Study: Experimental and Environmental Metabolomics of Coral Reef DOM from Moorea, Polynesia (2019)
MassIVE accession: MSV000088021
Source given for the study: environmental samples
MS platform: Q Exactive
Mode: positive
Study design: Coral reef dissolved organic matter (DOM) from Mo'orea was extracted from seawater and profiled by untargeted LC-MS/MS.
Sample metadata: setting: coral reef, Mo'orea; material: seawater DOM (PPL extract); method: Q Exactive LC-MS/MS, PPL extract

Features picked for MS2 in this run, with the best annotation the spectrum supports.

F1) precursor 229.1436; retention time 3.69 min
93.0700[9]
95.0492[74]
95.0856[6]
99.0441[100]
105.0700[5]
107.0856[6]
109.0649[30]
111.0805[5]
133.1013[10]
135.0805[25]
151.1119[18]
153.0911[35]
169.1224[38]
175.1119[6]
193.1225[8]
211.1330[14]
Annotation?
C12H21O4+; most likely C12H20O4 as [M+H]+. No structure assigned.
Assigned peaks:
- 93.0700 = C7H9+
- 95.0492 = C6H7O+
- 95.0856 = C7H11+
- 99.0441 = C5H7O2+
- 105.0700 = C8H9+
- 107.0856 = C8H11+
- 109.0649 = C7H9O+
- 111.0805 = C7H11O+
- 133.1013 = C10H13+ (loss of C2H8O4)
- 135.0805 = C9H11O+ (loss of C3H10O3)
- 151.1119 = C10H15O+ (loss of C2H6O3)
- 153.0911 = C9H13O2+ (loss of C3H8O2)
- 169.1224 = C10H17O2+ (loss of C2H4O2)
- 175.1119 = C12H15O+ (loss of 3 H2O)
- 193.1225 = C12H17O2+ (loss of 2 H2O)
- 211.1330 = C12H19O3+ (loss of H2O)

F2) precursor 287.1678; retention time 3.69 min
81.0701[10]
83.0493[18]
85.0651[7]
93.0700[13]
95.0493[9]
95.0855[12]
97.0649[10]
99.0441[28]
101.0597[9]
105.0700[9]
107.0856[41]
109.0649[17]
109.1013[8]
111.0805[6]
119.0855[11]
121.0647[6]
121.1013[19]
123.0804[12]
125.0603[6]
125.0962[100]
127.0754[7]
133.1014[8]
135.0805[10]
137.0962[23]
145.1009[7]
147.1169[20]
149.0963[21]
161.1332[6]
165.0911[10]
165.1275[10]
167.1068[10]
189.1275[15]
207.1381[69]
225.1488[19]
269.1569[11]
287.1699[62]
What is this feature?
Unknown.

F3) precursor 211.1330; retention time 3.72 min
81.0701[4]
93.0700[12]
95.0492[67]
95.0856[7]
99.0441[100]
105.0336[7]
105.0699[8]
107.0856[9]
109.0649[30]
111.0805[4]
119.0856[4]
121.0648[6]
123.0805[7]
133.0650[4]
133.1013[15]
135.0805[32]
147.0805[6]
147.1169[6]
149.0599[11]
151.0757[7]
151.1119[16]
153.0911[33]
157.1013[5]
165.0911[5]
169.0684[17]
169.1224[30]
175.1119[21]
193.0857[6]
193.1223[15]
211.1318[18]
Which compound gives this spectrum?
Ion formula C12H19O3+; adduct and structure open.
Assigned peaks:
- 81.0701 = C6H9+
- 93.0700 = C7H9+
- 95.0492 = C6H7O+
- 95.0856 = C7H11+
- 99.0441 = C5H7O2+
- 105.0336 = C7H5O+
- 105.0699 = C8H9+
- 107.0856 = C8H11+
- 109.0649 = C7H9O+
- 111.0805 = C7H11O+
- 119.0856 = C9H11+ (loss of C3H8O3)
- 121.0648 = C8H9O+ (loss of C4H10O2)
- 133.0650 = C9H9O+ (loss of C3H10O2)
- 133.1013 = C10H13+ (loss of C2H6O3)
- 135.0805 = C9H11O+ (loss of C3H8O2)
- 147.0805 = C10H11O+ (loss of C2H8O2)
- 147.1169 = C11H15+ (loss of CH2O2 + H2O)
- 149.0599 = C9H9O2+ (loss of C3H10O)
- 151.0757 = C9H11O2+ (loss of C3H8O)
- 151.1119 = C10H15O+ (loss of C2H4O2)
- 153.0911 = C9H13O2+ (loss of C3H6O)
- 157.1013 = C12H13+ (loss of 3 H2O)
- 165.0911 = C10H13O2+ (loss of C2H6O)
- 169.1224 = C10H17O2+ (loss of C2H2O)
- 175.1119 = C12H15O+ (loss of 2 H2O)
- 193.1223 = C12H17O2+ (loss of H2O)
- 211.1318 = precursor

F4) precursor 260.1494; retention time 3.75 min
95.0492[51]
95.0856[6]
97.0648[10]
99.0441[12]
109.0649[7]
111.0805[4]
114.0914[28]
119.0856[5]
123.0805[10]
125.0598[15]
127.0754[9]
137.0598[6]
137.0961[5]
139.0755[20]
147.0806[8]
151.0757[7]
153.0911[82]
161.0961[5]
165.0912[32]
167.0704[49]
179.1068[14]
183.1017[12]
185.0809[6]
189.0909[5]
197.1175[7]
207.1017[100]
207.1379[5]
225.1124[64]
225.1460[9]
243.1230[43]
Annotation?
Ion formula C12H22NO5+; adduct and structure open.
Assigned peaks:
- 95.0492 = C6H7O+
- 95.0856 = C7H11+
- 97.0648 = C6H9O+
- 99.0441 = C5H7O2+
- 109.0649 = C7H9O+
- 111.0805 = C7H11O+
- 119.0856 = C9H11+
- 125.0598 = C7H9O2+
- 127.0754 = C7H11O2+
- 137.0598 = C8H9O2+
- 137.0961 = C9H13O+
- 139.0755 = C8H11O2+
- 147.0806 = C10H11O+
- 151.0757 = C9H11O2+
- 153.0911 = C9H13O2+
- 161.0961 = C11H13O+ (loss of CH9NO4)
- 165.0912 = C10H13O2+ (loss of C2H9NO3)
- 167.0704 = C9H11O3+ (loss of C3H11NO2)
- 179.1068 = C11H15O2+ (loss of CH7NO3)
- 183.1017 = C10H15O3+ (loss of C2H7NO2)
- 185.0809 = C9H13O4+ (loss of C3H9NO)
- 189.0909 = C12H13O2+ (loss of H9NO3)
- 197.1175 = C11H17O3+ (loss of CH5NO2)
- 207.1017 = C12H15O3+ (loss of 2 H2O + NH3)
- 225.1124 = C12H17O4+ (loss of H2O + NH3)
- 243.1230 = C12H19O5+ (loss of NH3)

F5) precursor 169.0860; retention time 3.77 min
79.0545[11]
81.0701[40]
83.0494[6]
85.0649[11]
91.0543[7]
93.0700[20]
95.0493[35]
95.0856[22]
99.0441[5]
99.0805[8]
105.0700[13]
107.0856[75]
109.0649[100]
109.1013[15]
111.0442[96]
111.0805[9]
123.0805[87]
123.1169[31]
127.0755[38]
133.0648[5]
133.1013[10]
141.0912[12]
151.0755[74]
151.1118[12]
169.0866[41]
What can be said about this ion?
Unknown.

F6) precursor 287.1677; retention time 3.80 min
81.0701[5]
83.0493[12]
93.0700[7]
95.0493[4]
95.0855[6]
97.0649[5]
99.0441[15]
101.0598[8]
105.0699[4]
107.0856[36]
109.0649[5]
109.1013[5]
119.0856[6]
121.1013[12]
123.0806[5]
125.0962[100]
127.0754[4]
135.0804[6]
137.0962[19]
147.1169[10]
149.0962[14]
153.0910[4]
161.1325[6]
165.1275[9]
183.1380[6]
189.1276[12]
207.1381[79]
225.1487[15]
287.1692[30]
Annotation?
Precursor ion composition C15H27O3S+; no structure assigned.
Assigned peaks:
- 81.0701 = C6H9+
- 83.0493 = C5H7O+
- 93.0700 = C7H9+
- 95.0493 = C6H7O+
- 95.0855 = C7H11+
- 97.0649 = C6H9O+
- 99.0441 = C5H7O2+
- 101.0598 = C5H9O2+
- 105.0699 = C8H9+
- 107.0856 = C8H11+
- 109.0649 = C7H9O+
- 109.1013 = C8H13+
- 119.0856 = C9H11+
- 121.1013 = C9H13+
- 125.0962 = C8H13O+
- 127.0754 = C7H11O2+
- 135.0804 = C9H11O+
- 137.0962 = C9H13O+
- 147.1169 = C11H15+
- 149.0962 = C10H13O+
- 153.0910 = C9H13O2+
- 161.1325 = C12H17+
- 165.1275 = C11H17O+
- 183.1380 = C11H19O2+
- 189.1276 = C13H17O+ (loss of C2H10O2S)
- 207.1381 = C13H19O2+ (loss of C2H8OS)
- 225.1487 = C13H21O3+ (loss of C2H6S)
- 287.1692 = precursor

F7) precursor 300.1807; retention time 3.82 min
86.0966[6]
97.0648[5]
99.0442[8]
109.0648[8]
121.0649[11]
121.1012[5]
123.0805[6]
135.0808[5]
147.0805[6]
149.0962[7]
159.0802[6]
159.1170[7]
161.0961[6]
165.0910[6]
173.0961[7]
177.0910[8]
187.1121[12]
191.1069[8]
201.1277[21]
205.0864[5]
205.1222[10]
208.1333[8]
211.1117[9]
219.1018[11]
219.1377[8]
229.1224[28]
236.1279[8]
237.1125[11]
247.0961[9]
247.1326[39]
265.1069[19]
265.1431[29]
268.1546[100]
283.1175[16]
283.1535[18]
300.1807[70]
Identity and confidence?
Ion formula C15H26NO5+; adduct and structure open.
Assigned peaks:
- 86.0966 = C5H12N+
- 97.0648 = C6H9O+
- 99.0442 = C5H7O2+
- 109.0648 = C7H9O+
- 121.0649 = C8H9O+
- 121.1012 = C9H13+
- 135.0808 = C9H11O+
- 147.0805 = C10H11O+
- 149.0962 = C10H13O+
- 159.0802 = C11H11O+
- 159.1170 = C12H15+
- 161.0961 = C11H13O+
- 165.0910 = C10H13O2+
- 173.0961 = C12H13O+
- 187.1121 = C13H15O+
- 191.1069 = C12H15O2+
- 201.1277 = C14H17O+ (loss of CH9NO4)
- 205.0864 = C12H13O3+ (loss of C3H13NO2)
- 205.1222 = C13H17O2+ (loss of C2H9NO3)
- 208.1333 = C12H18NO2+ (loss of C3H8O3)
- 211.1117 = C15H15O+ (loss of H11NO4)
- 219.1018 = C13H15O3+ (loss of C2H11NO2)
- 219.1377 = C14H19O2+ (loss of CH7NO3)
- 229.1224 = C15H17O2+ (loss of H9NO3)
- 236.1279 = C13H18NO3+ (loss of C2H8O2)
- 237.1125 = C13H17O4+ (loss of C2H9NO)
- 247.1326 = C15H19O3+ (loss of 2 H2O + NH3)
- 265.1431 = C15H21O4+ (loss of H2O + NH3)
- 268.1546 = C14H22NO4+ (loss of CH4O)
- 283.1535 = C15H23O5+ (loss of NH3)
- 300.1807 = precursor

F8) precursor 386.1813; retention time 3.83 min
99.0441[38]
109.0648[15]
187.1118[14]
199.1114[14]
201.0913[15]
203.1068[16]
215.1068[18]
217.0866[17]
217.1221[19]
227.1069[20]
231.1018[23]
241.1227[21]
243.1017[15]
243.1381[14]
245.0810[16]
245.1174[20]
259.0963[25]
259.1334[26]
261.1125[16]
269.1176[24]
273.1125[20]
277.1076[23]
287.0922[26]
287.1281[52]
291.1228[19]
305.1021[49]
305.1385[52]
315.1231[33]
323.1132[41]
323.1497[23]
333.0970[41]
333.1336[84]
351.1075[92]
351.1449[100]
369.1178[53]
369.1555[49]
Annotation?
C18H28NO8+; most likely C18H24O8 as [M+NH4]+. No structure assigned.
Assigned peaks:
- 99.0441 = C5H7O2+
- 109.0648 = C7H9O+
- 187.1118 = C13H15O+
- 199.1114 = C14H15O+
- 201.0913 = C13H13O2+
- 203.1068 = C13H15O2+
- 217.1221 = C14H17O2+
- 227.1069 = C15H15O2+
- 241.1227 = C16H17O2+
- 243.1017 = C15H15O3+
- 243.1381 = C16H19O2+
- 245.1174 = C15H17O3+
- 259.0963 = C15H15O4+
- 259.1334 = C16H19O3+
- 261.1125 = C15H17O4+
- 269.1176 = C17H17O3+
- 273.1125 = C16H17O4+
- 277.1076 = C15H17O5+
- 287.0922 = C16H15O5+ (loss of C2H13NO3)
- 287.1281 = C17H19O4+ (loss of CH9NO4)
- 291.1228 = C16H19O5+ (loss of C2H9NO3)
- 305.1021 = C16H17O6+ (loss of C2H11NO2)
- 305.1385 = C17H21O5+ (loss of CH7NO3)
- 315.1231 = C18H19O5+ (loss of H9NO3)
- 323.1132 = C16H19O7+ (loss of C2H9NO)
- 323.1497 = C17H23O6+ (loss of CH5NO2)
- 333.1336 = C18H21O6+ (loss of 2 H2O + NH3)
- 351.1449 = C18H23O7+ (loss of H2O + NH3)
- 369.1555 = C18H25O8+ (loss of NH3)
